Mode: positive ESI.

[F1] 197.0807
55.0181 | 6670 = C3H3O+; 134.9560 | 328; 137.0596 | 10000 = C8H9O2+; 179.0701 | 8584 = C10H11O3+
Annotation: Ion C10H13O4+, likely [M+H]+ of C10H12O4; structure open. Class: Phenylpropanoic acids. Estimated probability 1.00.
Ranked candidates for C10H12O4 [M+H]+: 19% 4Hydroxy3MEthoxyPhenylPropionic acid, COc1cc(CCC(=O)O)ccc1O; 9% 4-Methoxymelilotic acid, COc1ccc(CCC(=O)O)c(O)c1; 72% other

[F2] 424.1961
185.0958 | 533 = C13H13O+; 197.0963 | 976 = C14H13O+; 199.1116 | 526 = C14H15O+; 209.0962 | 503 = C15H13O+; 213.0909 | 1230 = C14H13O2+; 227.1057 | 944 = C15H15O2+; 231.0646 | 881 = C13H11O4+; 241.0855 | 568; 243.0651 | 938; 243.1014 | 925 = C15H15O3+; 251.1429 | 720 = C18H19O+; 267.1375 | 1350 = C18H19O2+; 269.1531 | 742 = C18H21O2+; 285.1488 | 1057 = C18H21O3+; 295.1311 | 983; 313.1431 | 10000 = C19H21O4+; 343.1537 | 824 = C20H23O5+; 389.1579 | 682 = C21H25O7+
Annotation: Ion C21H30NO8+, likely [M+NH4]+ of C21H26O8; structure open. Estimated probability 0.91.
Ranked candidates for C21H26O8 [M+NH4]+: 12% COC1C2=C(C(=O)C3(O)OCC(C)C3(O)C2=O)C23CCCC(C)(C)C2C1OC3=O; 88% other

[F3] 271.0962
197.0599 | 400 = C13H9O2+; 201.0909 | 1296 = C13H13O2+; 211.0751 | 534 = C14H11O2+; 214.0622 | 432; 229.0857 | 10000 = C14H13O3+
Annotation: The ion is C16H15O4+. Estimated probability 0.99.

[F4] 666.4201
79.0539 | 2595 = C6H7+; 81.0696 | 6187 = C6H9+; 91.0540 | 2939 = C7H7+; 93.0697 | 6729 = C7H9+; 95.0853 | 8447 = C7H11+; 105.0696 | 8887 = C8H9+; 107.0853 | 9502 = C8H11+; 109.1009 | 2739 = C8H13+; 119.0851 | 10000 = C9H11+; 121.1006 | 7104 = C9H13+; 131.0854 | 3174 = C10H11+; 133.1010 | 5337 = C10H13+; 145.1008 | 9175 = C11H13+; 147.1164 | 5791 = C11H15+; 159.1167 | 2922 = C12H15+; 175.1472 | 2416 = C13H19+; 201.1635 | 2389 = C15H21+; 221.1262 | 2463
Annotation: The ion is C36H60NO10+. Estimated probability 0.98.

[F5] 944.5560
67.0544 | 3154 = C5H7+; 69.0698 | 2676 = C5H9+; 71.0491 | 7300 = C4H7O+; 81.0699 | 6157 = C6H9+; 83.0491 | 2124 = C5H7O+; 85.0285 | 9233 = C4H5O2+; 91.0545 | 1589 = C7H7+; 93.0700 | 3442 = C7H9+; 95.0128 | 1587 = C5H3O2+; 95.0855 | 10000 = C7H11+; 105.0697 | 3059 = C8H9+; 107.0853 | 5132 = C8H11+; 109.1010 | 4146 = C8H13+; 119.0858 | 3140 = C9H11+; 121.1012 | 4380 = C9H13+; 133.1009 | 2024 = C10H13+; 135.1166 | 1650 = C10H15+; 149.1323 | 1006 = C11H17+
Annotation: Ion C48H82NO17+, likely [M+NH4]+ of C48H78O17; structure open. Estimated probability 0.99.
Ranked candidates for C48H78O17 [M+NH4]+: 9% CC1OC(OC2C(OC3C(OC4CCC5(C)C(CCC6(C)C5CC=C5C7CC(C)(C)CC(O)C7(C)CCC56C)C4(C)C)OC(C(=O)O)C(O)C3O)OC(CO)C(O)C2O)C(O)C(O)C1O; 4% CC1OC(OC2C(O)C(CO)OC(OC3CCC4(C)C(CCC5(C)C4CC=C4C6CC(C)(C)CCC6(C(=O)OC6OC(CO)C(O)C(O)C6O)CCC45C)C3(C)C)C2O)C(O)C(O)C1O; 87% other

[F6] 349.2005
55.0545 | 7280 = C4H7+; 69.0699 | 7656 = C5H9+; 79.0543 | 2722 = C6H7+; 81.0699 | 3296 = C6H9+; 91.0542 | 4600 = C7H7+; 93.0698 | 2900 = C7H9+; 101.0597 | 3699 = C5H9O2+; 105.0699 | 7588 = C8H9+; 107.0854 | 4595 = C8H11+; 117.0699 | 3083 = C9H9+; 119.0855 | 6606 = C9H11+; 121.0647 | 3059 = C8H9O+; 133.0647 | 2598 = C9H9O+; 143.0855 | 3169 = C11H11+; 147.0802 | 2362 = C10H11O+; 161.0596 | 9585 = C10H9O2+; 163.0752 | 10000 = C10H11O2+; 175.0753 | 5527 = C11H11O2+
Annotation: Ion C20H29O5+, likely [M+H]+ of C20H28O5; structure open. Estimated probability 0.96.
Ranked candidates for C20H28O5 [M+H]+: 20% CC=C(C)C(=O)OC1CC(C)C2(C)CC3=C(C)C(=O)OC3(O)CC2C1; 17% CC=C(C)C(=O)OC1CCC2CC3(O)OC(=O)C(C)=C3CC2(C)C1C; 7% CC=C(C)C(=O)OC1CCC(C)C2(C)CC3=C(C)C(=O)OC3(O)CC12; 56% other

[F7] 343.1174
221.1244 | 480; 281.0801 | 1382 = C17H13O4+; 281.2236 | 332; 282.0876 | 5342 = C17H14O4+•; 297.0749 | 2174 = C17H13O5+; 299.0911 | 3604 = C17H15O5+; 309.0764 | 1620; 310.0836 | 684; 311.0897 | 385; 313.0703 | 10000 = C17H13O6+; 327.0875 | 2405; 343.1166 | 2487 = C19H19O6+ precursor
Annotation: [M+H]+ of C19H18O6: Scutellarein tetramethyl ether, COc1ccc(-c2cc(=O)c3c(OC)c(OC)c(OC)cc3o2)cc1, or an isomer much like it. Class: Flavonoids. Estimated probability 0.96.
Ranked candidates for C19H18O6 [M+H]+: 39% Scutellarein tetramethyl ether, COc1ccc(-c2cc(=O)c3c(OC)c(OC)c(OC)cc3o2)cc1; 3% 2-(4-hydroxy-3-methylphenyl)-5,6,7-trimethoxychromen-4-one, COc1cc2oc(-c3ccc(O)c(C)c3)cc(=O)c2c(OC)c1OC; 58% other
